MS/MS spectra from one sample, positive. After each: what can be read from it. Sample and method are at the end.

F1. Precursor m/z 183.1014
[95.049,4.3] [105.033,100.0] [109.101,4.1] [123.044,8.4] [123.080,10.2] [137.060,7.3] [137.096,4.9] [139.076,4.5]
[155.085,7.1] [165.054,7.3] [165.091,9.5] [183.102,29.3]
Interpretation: Likely formula C10H14O3 ([M+H]+, ion C10H15O3+). (p = 0.95). Elutes at 0.0 min.
Peak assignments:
  95.049: C6H7O+ (loss of C4H8O2)
  105.033: C7H5O+ (loss of C3H10O2)
  109.101: C8H13+ (loss of C2H2O3)
  123.044: C7H7O2+ (loss of C3H8O)
  123.080: C8H11O+ (loss of C2H4O2)
  137.060: C8H9O2+ (loss of C2H6O)
  137.096: C9H13O+ (loss of CH2O2)
  165.091: C10H13O2+ (loss of H2O)
  183.102: C10H15O3+ (precursor)

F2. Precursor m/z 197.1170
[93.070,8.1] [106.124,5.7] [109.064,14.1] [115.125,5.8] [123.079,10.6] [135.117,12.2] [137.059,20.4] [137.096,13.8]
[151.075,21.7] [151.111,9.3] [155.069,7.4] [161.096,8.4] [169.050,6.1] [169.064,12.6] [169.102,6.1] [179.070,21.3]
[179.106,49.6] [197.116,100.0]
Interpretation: Likely formula C11H16O3 ([M+H]+, ion C11H17O3+). (p = 0.92). Elutes at 0.2 min.
Chance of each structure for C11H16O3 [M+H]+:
  Loliolide, CC1(C)CC(O)CC2(C)OC(=O)C=C12: 32%
  something else: 68%
Peak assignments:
  93.070: C7H9+ (loss of C4H8O3)
  109.064: C7H9O+ (loss of C4H8O2)
  123.079: C8H11O+ (loss of C3H6O2)
  135.117: C10H15+ (loss of CH2O3)
  137.059: C8H9O2+ (loss of C3H8O)
  137.096: C9H13O+ (loss of C2H4O2)
  151.075: C9H11O2+ (loss of C2H6O)
  151.111: C10H15O+ (loss of CH2O2)
  155.069: C8H11O3+ (loss of C3H6)
  161.096: C11H13O+ (loss of 2 H2O)
  179.106: C11H15O2+ (loss of H2O)
  197.116: C11H17O3+ (precursor)

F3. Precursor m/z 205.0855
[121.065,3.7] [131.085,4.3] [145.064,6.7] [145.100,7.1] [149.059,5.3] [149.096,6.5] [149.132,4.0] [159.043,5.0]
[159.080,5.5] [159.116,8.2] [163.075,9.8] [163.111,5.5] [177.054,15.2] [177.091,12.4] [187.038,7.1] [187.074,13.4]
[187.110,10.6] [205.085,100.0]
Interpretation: Composition C12H13O3+; not identified further. (p = 0.90). Elutes at 0.2 min.
Peak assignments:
  121.065: C8H9O+ (loss of C4H4O2)
  131.085: C10H11+ (loss of C2H2O3)
  145.064: C10H9O+ (loss of C2H4O2)
  149.059: C9H9O2+ (loss of C3H4O)
  149.096: C10H13O+ (loss of C2O2)
  159.043: C10H7O2+ (loss of C2H6O)
  159.080: C11H11O+ (loss of CH2O2)
  163.075: C10H11O2+ (loss of C2H2O)
  177.054: C10H9O3+ (loss of C2H4)
  177.091: C11H13O2+ (loss of CO)
  187.074: C12H11O2+ (loss of H2O)
  205.085: C12H13O3+ (precursor)

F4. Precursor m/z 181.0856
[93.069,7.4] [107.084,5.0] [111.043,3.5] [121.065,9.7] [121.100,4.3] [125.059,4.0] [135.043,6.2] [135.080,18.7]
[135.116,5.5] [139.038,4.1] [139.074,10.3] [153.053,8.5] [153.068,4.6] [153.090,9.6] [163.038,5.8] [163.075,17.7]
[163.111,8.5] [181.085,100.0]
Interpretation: Composition C10H13O3+; not identified further. (p = 1.00). Elutes at 0.4 min.
Peak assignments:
  93.069: C7H9+ (loss of C3H4O3)
  107.084: C8H11+ (loss of C2H2O3)
  111.043: C6H7O2+ (loss of C4H6O)
  121.065: C8H9O+ (loss of C2H4O2)
  125.059: C7H9O2+ (loss of C3H4O)
  135.043: C8H7O2+ (loss of C2H6O)
  135.080: C9H11O+ (loss of CH2O2)
  139.038: C7H7O3+ (loss of C3H6)
  139.074: C8H11O2+ (loss of C2H2O)
  153.053: C8H9O3+ (loss of C2H4)
  153.090: C9H13O2+ (loss of CO)
  163.075: C10H11O2+ (loss of H2O)
  181.085: C10H13O3+ (precursor)

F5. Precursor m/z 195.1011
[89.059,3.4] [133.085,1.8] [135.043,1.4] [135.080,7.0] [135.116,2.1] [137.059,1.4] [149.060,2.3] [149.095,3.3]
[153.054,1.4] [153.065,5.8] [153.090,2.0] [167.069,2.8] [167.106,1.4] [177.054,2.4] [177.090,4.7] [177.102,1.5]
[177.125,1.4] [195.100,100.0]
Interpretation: Likely formula C11H14O3 ([M+H]+, ion C11H15O3+). (p = 0.92). Elutes at 0.9 min.
Peak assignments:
  135.043: C8H7O2+ (loss of C3H8O)
  135.080: C9H11O+ (loss of C2H4O2)
  137.059: C8H9O2+ (loss of C3H6O)
  149.095: C10H13O+ (loss of CH2O2)
  153.054: C8H9O3+ (loss of C3H6)
  153.090: C9H13O2+ (loss of C2H2O)
  167.069: C9H11O3+ (loss of C2H4)
  167.106: C10H15O2+ (loss of CO)
  177.090: C11H13O2+ (loss of H2O)
  195.100: C11H15O3+ (precursor)

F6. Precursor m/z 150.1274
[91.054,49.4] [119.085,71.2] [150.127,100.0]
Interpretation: Composition C10H16N+; not identified further. Class: Benzene and substituted derivatives. (p = 1.00). Elutes at 0.9 min.
Peak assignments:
  91.054: C7H7+ (loss of C3H9N)
  119.085: C9H11+ (loss of CH5N)
  150.127: C10H16N+ (precursor)

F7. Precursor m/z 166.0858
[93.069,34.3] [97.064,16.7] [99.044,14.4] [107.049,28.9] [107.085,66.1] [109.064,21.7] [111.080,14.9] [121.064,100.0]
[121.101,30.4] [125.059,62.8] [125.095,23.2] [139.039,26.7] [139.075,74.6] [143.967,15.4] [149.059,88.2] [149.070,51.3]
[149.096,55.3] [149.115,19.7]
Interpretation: Composition C9H12NO2+; not identified further. (p = 1.00). Elutes at 1.0 min.
Peak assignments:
  93.069: C7H9+ (loss of C2H3NO2)
  97.064: C6H9O+ (loss of C3H3NO)
  99.044: C5H7O2+ (loss of C4H5N)
  107.049: C7H7O+ (loss of C2H5NO)
  107.085: C8H11+ (loss of CHNO2)
  109.064: C7H9O+ (loss of C2H3NO)
  111.080: C7H11O+ (loss of C2HNO)
  121.064: C8H9O+ (loss of CH3NO)
  125.059: C7H9O2+ (loss of C2H3N)
  139.075: C8H11O2+ (loss of HCN)
  149.059: C9H9O2+ (loss of NH3)

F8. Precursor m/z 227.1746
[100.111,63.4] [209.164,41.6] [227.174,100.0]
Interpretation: Composition C12H23N2O2+; not identified further. (p = 1.00). Elutes at 1.1 min.
Peak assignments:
  100.111: C6H14N+ (loss of C6H9NO2)
  209.164: C12H21N2O+ (loss of H2O)
  227.174: C12H23N2O2+ (precursor)

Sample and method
Source given for the study: environmental samples
MS platform: LTQ Orbitrap Elite
Study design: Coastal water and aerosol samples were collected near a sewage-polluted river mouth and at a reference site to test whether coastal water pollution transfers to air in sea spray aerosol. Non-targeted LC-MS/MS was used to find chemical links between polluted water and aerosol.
Material: sea spray aerosol on filter
Study: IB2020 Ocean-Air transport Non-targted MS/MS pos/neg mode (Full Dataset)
